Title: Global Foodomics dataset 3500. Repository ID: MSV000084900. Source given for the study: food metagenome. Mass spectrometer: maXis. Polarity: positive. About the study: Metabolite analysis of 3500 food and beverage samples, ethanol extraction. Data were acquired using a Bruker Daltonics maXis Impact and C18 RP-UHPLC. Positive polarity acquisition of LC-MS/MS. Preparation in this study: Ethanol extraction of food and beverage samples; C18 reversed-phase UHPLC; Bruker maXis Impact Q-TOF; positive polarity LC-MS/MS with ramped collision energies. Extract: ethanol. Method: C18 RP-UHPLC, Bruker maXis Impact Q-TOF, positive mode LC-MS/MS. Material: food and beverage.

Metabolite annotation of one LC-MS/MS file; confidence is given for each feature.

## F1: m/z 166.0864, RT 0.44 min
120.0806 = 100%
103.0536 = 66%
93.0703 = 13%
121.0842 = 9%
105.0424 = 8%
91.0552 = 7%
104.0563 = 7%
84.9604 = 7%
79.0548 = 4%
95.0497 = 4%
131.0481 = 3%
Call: Level 2: Phenylalanine | C9H11NO2 | [M+H]+ | NC(Cc1ccccc1)C(=O)O A positional isomer or stereoisomer could give the same spectrum.
Fragment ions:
  m/z 79.0548 C6H7+
  m/z 93.0703 C7H9+
  m/z 95.0497 C6H7O+
  m/z 103.0536 C8H7+
  m/z 120.0806 C8H10N+ phenylalanine immonium

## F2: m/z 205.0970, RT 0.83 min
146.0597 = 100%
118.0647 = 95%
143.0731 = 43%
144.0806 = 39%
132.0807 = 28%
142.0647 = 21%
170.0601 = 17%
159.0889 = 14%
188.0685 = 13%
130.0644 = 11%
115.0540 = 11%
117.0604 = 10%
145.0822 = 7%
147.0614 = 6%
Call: Level 2: Tryptophan | C11H12N2O2 | [M+H]+ | NC(Cc1c[nH]c2ccccc12)C(=O)O.
Fragment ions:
  m/z 115.0540 C9H7+
  m/z 118.0647 C8H8N+
  m/z 130.0644 C9H8N+ indolylmethyl (quinolinium)
  m/z 132.0807 C9H10N+
  m/z 142.0647 C10H8N+
  m/z 143.0731 C10H9N+•
  m/z 144.0806 C10H10N+
  m/z 146.0597 C9H8NO+
  m/z 170.0601 C11H8NO+

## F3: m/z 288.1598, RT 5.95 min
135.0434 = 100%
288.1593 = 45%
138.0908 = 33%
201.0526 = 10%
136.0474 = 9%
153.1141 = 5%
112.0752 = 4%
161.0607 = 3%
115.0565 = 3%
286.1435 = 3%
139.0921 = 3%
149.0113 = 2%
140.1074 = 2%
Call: Level 2: Piperanine | C17H21NO3 | [M+H]+ | O=C(C=CCCc1ccc2c(c1)OCO2)N1CCCCC1 Regioisomers cannot be ruled out by MS2.
Fragment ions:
  m/z 135.0434 C8H7O2+ methylenedioxybenzyl or methoxybenzoyl
  m/z 138.0908 C8H12NO+
  m/z 140.1074 C8H14NO+
  m/z 288.1593 precursor

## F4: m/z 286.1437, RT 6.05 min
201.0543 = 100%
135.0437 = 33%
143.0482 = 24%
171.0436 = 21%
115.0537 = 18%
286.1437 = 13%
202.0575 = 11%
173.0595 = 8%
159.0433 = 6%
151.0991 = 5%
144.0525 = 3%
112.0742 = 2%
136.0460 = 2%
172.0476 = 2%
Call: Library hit: Piperine; C17H19NO3; [M+H]+; O=C(C=CC=Cc1ccc2c(c1)OCO2)N1CCCCC1.
Fragment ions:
  m/z 115.0537 C9H7+
  m/z 135.0437 C8H7O2+
  m/z 143.0482 C10H7O+
  m/z 159.0433 C10H7O2+
  m/z 171.0436 C11H7O2+
  m/z 173.0595 C11H9O2+
  m/z 201.0543 C12H9O3+
  m/z 286.1437 precursor

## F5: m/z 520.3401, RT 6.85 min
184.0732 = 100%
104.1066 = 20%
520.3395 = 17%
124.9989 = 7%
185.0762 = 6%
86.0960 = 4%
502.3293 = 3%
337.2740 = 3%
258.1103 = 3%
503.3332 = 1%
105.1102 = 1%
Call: LPC 18:2, C26H50NO7P, [M+H]+; lysophosphatidylcholine by its class-specific fragments. The chain is known only by its carbons and double bonds.
Fragment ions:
  m/z 104.1066 C5H14NO+
  m/z 124.9989 C2H6O4P+
  m/z 184.0732 C5H15NO4P+
  m/z 520.3395 precursor

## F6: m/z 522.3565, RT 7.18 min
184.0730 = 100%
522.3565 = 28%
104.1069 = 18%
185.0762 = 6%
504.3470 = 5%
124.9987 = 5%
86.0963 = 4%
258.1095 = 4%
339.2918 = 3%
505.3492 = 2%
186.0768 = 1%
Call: Level 3: LPC 18:1 | C26H52NO7P | [M+H]+.
Fragment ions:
  m/z 86.0963 C5H12N+
  m/z 104.1069 C5H14NO+
  m/z 124.9987 C2H6O4P+
  m/z 184.0730 C5H15NO4P+
  m/z 522.3565 precursor

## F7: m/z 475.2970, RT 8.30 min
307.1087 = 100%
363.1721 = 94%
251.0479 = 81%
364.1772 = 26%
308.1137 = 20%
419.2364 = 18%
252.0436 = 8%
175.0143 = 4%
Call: C28H44O4P+; most likely C28H43O4P as [M+H]+. No structure assigned. (p = 0.90).
Fragment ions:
  m/z 307.1087 C16H20O4P+
  m/z 363.1721 C20H28O4P+
Structure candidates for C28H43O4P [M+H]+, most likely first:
  bis(2,4-ditert-butylphenyl) hydrogen phosphate, CC(C)(C)c1ccc(OP(=O)(O)Oc2ccc(C(C)(C)C)cc2C(C)(C)C)c(C(C)(C)C)c1: 0.30
  bis(2,6-ditert-butylphenyl) hydrogen phosphate, CC(C)(C)c1cccc(C(C)(C)C)c1OP(=O)(O)Oc1c(C(C)(C)C)cccc1C(C)(C)C: 0.07
  CC(C)(C)CC(C)(C)c1ccc(OP(=O)(O)Oc2ccc(C(C)(C)CC(C)(C)C)cc2)cc1: 0.04
  bis(3,5-ditert-butylphenyl) hydrogen phosphate, CC(C)(C)c1cc(OP(=O)(O)Oc2cc(C(C)(C)C)cc(C(C)(C)C)c2)cc(C(C)(C)C)c1: 0.03
  other: 0.56

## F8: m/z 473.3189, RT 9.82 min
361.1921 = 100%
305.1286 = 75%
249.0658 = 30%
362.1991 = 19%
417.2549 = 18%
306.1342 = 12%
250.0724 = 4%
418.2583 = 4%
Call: C29H46O3P+; most likely C29H45O3P as [M+H]+. No structure assigned. Likely class: Benzene and substituted derivatives. (p = 0.94).
Fragment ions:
  m/z 249.0658 C13H14O3P+
  m/z 305.1286 C17H22O3P+
  m/z 361.1921 C21H30O3P+
  m/z 362.1991 C21H31O3P+•
  m/z 417.2549 C25H38O3P+
Structure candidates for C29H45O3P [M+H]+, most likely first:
  CC(C)(C)c1ccc(OP(C)(=O)Oc2ccc(C(C)(C)C)cc2C(C)(C)C)c(C(C)(C)C)c1: 0.25
  bis(2,4-ditert-butylphenyl) methyl phosphite, COP(Oc1ccc(C(C)(C)C)cc1C(C)(C)C)Oc1ccc(C(C)(C)C)cc1C(C)(C)C: 0.14
  Cc1cc(C(C)(C)C)c(OP(O)Oc2ccc(C(C)(C)C)cc2C(C)(C)C)c(C(C)(C)C)c1: 0.11
  other: 0.50

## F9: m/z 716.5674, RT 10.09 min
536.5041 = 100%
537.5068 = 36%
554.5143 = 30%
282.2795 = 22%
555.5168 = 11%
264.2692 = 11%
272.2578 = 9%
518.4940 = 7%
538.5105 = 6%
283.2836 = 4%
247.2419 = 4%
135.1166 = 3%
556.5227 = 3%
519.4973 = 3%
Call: C40H78NO9+; most likely C40H77NO9 as [M+H]+. No structure assigned. (p = 0.99).
Fragment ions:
  m/z 272.2578 C16H34NO2+
  m/z 536.5041 C34H66NO3+
  m/z 554.5143 C34H68NO4+

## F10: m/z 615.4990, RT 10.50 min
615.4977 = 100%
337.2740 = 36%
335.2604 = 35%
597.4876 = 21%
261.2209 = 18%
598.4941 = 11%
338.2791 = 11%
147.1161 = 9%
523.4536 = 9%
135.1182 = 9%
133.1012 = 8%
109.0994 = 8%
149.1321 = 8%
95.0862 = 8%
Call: Tentative composition C39H67O5+.
Fragment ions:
  m/z 133.1012 C10H13+
  m/z 147.1161 C11H15+
  m/z 149.1321 C11H17+
  m/z 261.2209 C18H29O+
  m/z 337.2740 C21H37O3+
  m/z 597.4876 C39H65O4+
  m/z 598.4941 C39H66O4+•
  m/z 615.4977 precursor

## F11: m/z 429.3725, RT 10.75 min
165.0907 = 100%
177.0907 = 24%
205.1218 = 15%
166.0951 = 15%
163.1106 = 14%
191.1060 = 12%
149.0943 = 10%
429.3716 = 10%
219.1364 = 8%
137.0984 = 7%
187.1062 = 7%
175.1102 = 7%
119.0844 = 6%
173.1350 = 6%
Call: Ion formula C29H49O2+; adduct and structure open. (p = 0.98).
Fragment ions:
  m/z 119.0844 C9H11+
  m/z 163.1106 C11H15O+
  m/z 165.0907 C10H13O2+
  m/z 175.1102 C12H15O+
  m/z 177.0907 C11H13O2+
  m/z 191.1060 C12H15O2+
  m/z 205.1218 C13H17O2+
  m/z 219.1364 C14H19O2+
  m/z 429.3716 precursor
Structure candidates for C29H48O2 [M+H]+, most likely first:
  Cc1c(C)c2c(c(C)c1O)CCC(C)(C=CCC(C)CCCC(C)CCCC(C)C)O2: 0.26
  other: 0.74

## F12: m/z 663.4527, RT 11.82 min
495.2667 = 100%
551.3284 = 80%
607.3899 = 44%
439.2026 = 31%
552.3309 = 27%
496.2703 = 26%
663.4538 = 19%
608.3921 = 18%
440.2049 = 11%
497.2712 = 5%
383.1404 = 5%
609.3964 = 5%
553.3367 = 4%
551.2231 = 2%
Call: Level 2: Tris(2,4-di-tert-butylphenyl)phosphate | C42H63O4P | [M+H]+ | CC(C)(C)c1ccc(OP(=O)(Oc2ccc(C(C)(C)C)cc2C(C)(C)C)Oc2ccc(C(C)(C)C)cc2C(C)(C)C)c(C(C)(C)C)c1 Regioisomers cannot be ruled out by MS2.
Fragment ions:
  m/z 383.1404 C22H24O4P+
  m/z 439.2026 C26H32O4P+
  m/z 551.3284 C34H48O4P+
  m/z 607.3899 C38H56O4P+
  m/z 663.4538 precursor

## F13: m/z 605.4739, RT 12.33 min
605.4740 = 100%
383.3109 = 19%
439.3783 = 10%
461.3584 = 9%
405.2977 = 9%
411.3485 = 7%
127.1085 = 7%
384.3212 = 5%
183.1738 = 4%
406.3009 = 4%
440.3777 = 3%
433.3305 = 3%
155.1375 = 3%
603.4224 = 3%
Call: C35H66NaO6+; most likely C35H66O6 as [M+Na]+. No structure assigned. (p = 1.00).
Fragment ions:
  m/z 183.1738 C12H23O+
  m/z 383.3109 C21H44NaO4+
  m/z 405.2977 C23H42NaO4+
  m/z 439.3783 C27H51O4+
  m/z 461.3584 C27H50NaO4+
  m/z 605.4740 precursor

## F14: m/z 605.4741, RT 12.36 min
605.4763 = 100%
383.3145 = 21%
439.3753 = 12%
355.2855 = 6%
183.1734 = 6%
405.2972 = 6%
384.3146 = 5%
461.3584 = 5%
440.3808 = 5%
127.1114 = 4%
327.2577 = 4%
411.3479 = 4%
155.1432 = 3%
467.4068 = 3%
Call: C35H66NaO6+; most likely C35H66O6 as [M+Na]+. No structure assigned. Likely class: Glycerolipids. (p = 0.95).
Fragment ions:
  m/z 127.1114 C8H15O+
  m/z 155.1432 C10H19O+
  m/z 183.1734 C12H23O+
  m/z 383.3145 C23H43O4+
  m/z 405.2972 C23H42NaO4+
  m/z 461.3584 C27H50NaO4+
  m/z 605.4763 precursor
